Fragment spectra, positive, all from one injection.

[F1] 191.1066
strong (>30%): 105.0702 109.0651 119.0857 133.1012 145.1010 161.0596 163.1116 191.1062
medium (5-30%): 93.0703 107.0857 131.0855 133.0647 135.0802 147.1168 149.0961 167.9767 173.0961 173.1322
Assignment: The ion is C12H15O2+. (p = 1.00). It comes off at 3.1 min.

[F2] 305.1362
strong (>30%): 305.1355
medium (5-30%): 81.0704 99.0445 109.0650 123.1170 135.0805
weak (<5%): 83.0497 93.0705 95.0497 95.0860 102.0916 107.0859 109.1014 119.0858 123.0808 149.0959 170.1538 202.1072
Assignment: Likely formula C15H22O5 ([M+Na]+, ion C15H22NaO5+). Another ion of the same compound would help confirm this. (p = 0.91). It comes off at 3.1 min.

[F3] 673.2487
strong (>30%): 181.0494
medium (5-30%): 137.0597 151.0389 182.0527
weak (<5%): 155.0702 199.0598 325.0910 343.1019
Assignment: The ion is C34H41O14+. (p = 0.97). It comes off at 3.1 min.

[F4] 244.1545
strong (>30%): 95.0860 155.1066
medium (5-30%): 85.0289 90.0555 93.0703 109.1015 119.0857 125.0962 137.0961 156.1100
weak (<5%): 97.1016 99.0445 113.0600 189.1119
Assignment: Assigned ions: 155.1066 C9H15O2+, 137.0961 C9H13O+, 119.0857 C9H11+, 109.1015 C8H13+, 95.0860 C7H11+, 90.0555 C3H8NO2+. The ion is C12H22NO4+. (p = 1.00). It comes off at 3.2 min.

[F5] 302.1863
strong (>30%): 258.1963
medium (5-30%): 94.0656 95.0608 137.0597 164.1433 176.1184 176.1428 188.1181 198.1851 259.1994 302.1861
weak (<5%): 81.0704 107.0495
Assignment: Best formula C17H23N3O2 as [M+H]+; not identified further. It comes off at 3.3 min.

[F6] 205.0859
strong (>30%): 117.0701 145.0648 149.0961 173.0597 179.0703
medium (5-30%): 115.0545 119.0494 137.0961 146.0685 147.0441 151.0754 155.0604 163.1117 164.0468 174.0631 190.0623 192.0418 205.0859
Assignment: Assigned ions: 173.0597 C11H9O2+, 149.0961 C10H13O+, 145.0648 C10H9O+, 117.0701 C9H9+. The ion is C12H13O3+. (p = 1.00). It comes off at 3.3 min.

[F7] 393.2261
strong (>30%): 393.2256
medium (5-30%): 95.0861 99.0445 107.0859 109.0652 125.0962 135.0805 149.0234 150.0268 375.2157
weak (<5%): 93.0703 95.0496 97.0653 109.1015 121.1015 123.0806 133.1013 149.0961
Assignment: Fragment formulas: 149.0234 C8H5O3+, 125.0962 C8H13O+, 107.0859 C8H11+, 99.0445 C5H7O2+. Precursor ion composition C22H33O6+; no structure assigned. It comes off at 3.4 min.

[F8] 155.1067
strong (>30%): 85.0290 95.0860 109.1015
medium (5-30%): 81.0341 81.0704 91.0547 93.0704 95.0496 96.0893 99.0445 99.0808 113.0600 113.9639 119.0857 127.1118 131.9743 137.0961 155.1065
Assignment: The ion is C9H15O2+. (p = 1.00). It comes off at 3.5 min.

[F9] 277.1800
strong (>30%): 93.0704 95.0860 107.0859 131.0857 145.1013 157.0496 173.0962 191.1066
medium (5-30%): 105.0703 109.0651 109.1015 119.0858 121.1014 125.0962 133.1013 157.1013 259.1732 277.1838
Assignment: Fragments: 191.1066 C12H15O2+, 145.1013 C11H13+, 131.0857 C10H11+. The ion is C17H25O3+. (p = 0.99). It comes off at 3.5 min.

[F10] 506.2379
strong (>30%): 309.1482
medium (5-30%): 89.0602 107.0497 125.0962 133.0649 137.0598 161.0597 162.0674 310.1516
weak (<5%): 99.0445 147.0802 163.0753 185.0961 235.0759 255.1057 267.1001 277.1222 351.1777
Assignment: Likely formula C26H32O9 ([M+NH4]+, ion C26H36NO9+). (p = 0.97). It comes off at 3.6 min.

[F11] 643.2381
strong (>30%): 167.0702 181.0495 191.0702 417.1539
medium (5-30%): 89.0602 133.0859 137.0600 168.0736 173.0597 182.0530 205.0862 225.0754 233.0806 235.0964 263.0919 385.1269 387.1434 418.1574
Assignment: Likely formula C33H38O13 ([M+H]+, ion C33H39O13+). Likely class: Furanoid lignans. (p = 0.89). It comes off at 3.7 min.

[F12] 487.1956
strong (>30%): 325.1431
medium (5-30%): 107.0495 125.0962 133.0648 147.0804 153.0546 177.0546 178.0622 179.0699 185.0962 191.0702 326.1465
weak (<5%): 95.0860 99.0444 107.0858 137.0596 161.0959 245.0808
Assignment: The ion is best explained as C26H31O9+. It comes off at 3.7 min.

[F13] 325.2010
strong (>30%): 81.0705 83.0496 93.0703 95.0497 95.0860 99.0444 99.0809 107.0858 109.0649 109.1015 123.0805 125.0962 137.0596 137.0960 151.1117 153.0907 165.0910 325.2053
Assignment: Likely formula C18H28O5 ([M+H]+, ion C18H29O5+). (p = 0.88). It comes off at 3.9 min.
Chance of each structure for C18H28O5 [M+H]+: Hymeglusin, CC(=CC(=O)O)C=C(C)CC(C)CCCCC1OC(=O)C1CO 9%; CC12CC3OCCCC3OC1CC1OC3CCCOC3CC1O2 5%; none of these 86%

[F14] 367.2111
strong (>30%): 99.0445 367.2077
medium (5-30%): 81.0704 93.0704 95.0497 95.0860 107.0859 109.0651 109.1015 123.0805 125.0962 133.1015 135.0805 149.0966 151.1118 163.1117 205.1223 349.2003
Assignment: Unknown. It comes off at 4.0 min.

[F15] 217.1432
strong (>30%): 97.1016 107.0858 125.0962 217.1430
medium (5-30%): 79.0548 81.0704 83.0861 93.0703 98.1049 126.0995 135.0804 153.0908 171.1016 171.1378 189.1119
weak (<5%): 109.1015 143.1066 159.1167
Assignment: Fragment formulas: 153.0908 C9H13O2+, 135.0804 C9H11O+, 125.0962 C8H13O+, 107.0858 C8H11+, 97.1016 C7H13+, 83.0861 C6H11+. The ion is C11H21O4+. (p = 1.00). It comes off at 4.0 min.

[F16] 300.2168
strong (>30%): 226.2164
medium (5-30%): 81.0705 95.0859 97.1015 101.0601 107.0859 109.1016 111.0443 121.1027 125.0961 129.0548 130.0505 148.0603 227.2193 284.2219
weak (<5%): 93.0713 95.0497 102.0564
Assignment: Peaks explained: 226.2164 C14H28NO+, 111.0443 C6H7O2+, 109.1016 C8H13+, 101.0601 C5H9O2+, 95.0859 C7H11+, 81.0705 C6H9+. The ion is C16H30NO4+. (p = 0.99). It comes off at 4.2 min.

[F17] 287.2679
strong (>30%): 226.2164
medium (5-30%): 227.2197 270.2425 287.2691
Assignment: Likely formula C16H34N2O2 ([M+H]+, ion C16H35N2O2+). (p = 0.99). It comes off at 4.3 min.
Chance of each structure for C16H34N2O2 [M+H]+: N-[2-(2-hydroxyethylamino)ethyl]dodecanamide, CCCCCCCCCCCC(=O)NCCNCCO 47%; N-(2-aminoethyl)-N-(2-hydroxyethyl)dodecanamide, CCCCCCCCCCCC(=O)N(CCN)CCO 5%; none of these 48%

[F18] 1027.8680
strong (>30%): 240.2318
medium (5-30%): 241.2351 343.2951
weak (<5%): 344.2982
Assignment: No confident match or formula. It comes off at 4.3 min.

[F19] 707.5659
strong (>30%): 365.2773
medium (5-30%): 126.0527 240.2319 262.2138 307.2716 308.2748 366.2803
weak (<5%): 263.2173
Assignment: The ion is C38H76N4NaO6+. Likely class: Carboxylic acids and derivatives. (p = 0.98). It comes off at 4.3 min.

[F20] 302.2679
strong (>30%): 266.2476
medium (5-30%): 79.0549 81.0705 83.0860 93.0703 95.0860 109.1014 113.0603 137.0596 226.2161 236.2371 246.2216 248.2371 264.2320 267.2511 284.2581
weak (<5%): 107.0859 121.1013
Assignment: Likely formula C17H35NO3 ([M+H]+, ion C17H36NO3+). (p = 0.97). It comes off at 4.4 min.

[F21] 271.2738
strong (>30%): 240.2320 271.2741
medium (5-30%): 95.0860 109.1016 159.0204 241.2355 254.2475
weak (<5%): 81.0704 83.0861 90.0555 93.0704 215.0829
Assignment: Assigned ions: 254.2475 C16H32NO+, 240.2320 C15H30NO+, 109.1016 C8H13+, 95.0860 C7H11+. Likely formula C16H34N2O ([M+H]+, ion C16H35N2O+). (p = 0.98). It comes off at 4.5 min.
Chance of each structure for C16H34N2O [M+H]+: N-[3-(methylamino)propyl]dodecanamide, CCCCCCCCCCCC(=O)NCCCNC 25%; none of these 75%

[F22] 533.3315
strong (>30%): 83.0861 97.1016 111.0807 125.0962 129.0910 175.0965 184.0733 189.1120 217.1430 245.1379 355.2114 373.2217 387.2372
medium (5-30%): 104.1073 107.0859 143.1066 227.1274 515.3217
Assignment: Ion C27H49O10+; neutral C27H48O10, RDBE 4; structure open. It comes off at 4.5 min.

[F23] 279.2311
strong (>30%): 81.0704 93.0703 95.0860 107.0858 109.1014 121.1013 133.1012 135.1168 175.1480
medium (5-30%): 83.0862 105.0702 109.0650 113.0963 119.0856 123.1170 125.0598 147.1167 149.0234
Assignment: Fragment formulas: 121.1013 C9H13+, 95.0860 C7H11+, 81.0704 C6H9+. Tentative: FA 18:3 (C18H30O2, [M+H]+). The chain is known only by its carbons and double bonds. (fatty acid). It comes off at 4.5 min.

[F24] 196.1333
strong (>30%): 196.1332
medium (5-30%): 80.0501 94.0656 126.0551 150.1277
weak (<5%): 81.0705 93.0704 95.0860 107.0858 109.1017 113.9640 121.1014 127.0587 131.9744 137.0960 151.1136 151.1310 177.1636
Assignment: Fragment formulas: 150.1277 C10H16N+, 126.0551 C6H8NO2+, 80.0501 C5H6N+. The ion is C11H18NO2+. (p = 0.99). It comes off at 4.6 min.

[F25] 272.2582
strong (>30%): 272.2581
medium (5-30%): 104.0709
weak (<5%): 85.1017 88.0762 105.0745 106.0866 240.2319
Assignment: Peaks explained: 106.0866 C4H12NO2+, 104.0709 C4H10NO2+, 85.1017 C6H13+. The ion is C16H34NO2+. Likely class: Carboxylic acids and derivatives. (p = 1.00). It comes off at 4.6 min.

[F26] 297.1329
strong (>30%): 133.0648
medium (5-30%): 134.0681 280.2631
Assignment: Likely formula C15H20O6 ([M+H]+, ion C15H21O6+). (p = 0.92). It comes off at 4.6 min.

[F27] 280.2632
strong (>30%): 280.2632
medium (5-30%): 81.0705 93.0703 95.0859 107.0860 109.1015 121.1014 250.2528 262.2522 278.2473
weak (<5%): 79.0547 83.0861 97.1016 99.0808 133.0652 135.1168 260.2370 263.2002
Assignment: The ion is C18H34NO+. (p = 0.92). It comes off at 4.6 min.

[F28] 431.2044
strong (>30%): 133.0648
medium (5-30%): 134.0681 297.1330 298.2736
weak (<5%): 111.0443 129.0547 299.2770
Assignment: Unknown. It comes off at 4.7 min.

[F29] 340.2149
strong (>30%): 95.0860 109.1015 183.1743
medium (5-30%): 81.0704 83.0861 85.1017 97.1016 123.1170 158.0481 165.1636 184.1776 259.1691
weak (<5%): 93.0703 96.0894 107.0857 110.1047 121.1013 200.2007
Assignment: Likely formula C15H30O5S ([M+NH4]+, ion C15H34NO5S+). Another ion of the same compound would help confirm this. (p = 0.91). It comes off at 5.0 min.

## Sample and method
Organism or sample type: Homo sapiens
Mass spectrometer: Q Exactive
Preparation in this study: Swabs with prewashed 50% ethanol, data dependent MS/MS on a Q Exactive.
Material: skin or object surface swab
Extract: 50% ethanol swab
Data set: MS Group 4 Person 4.1 through 4.4
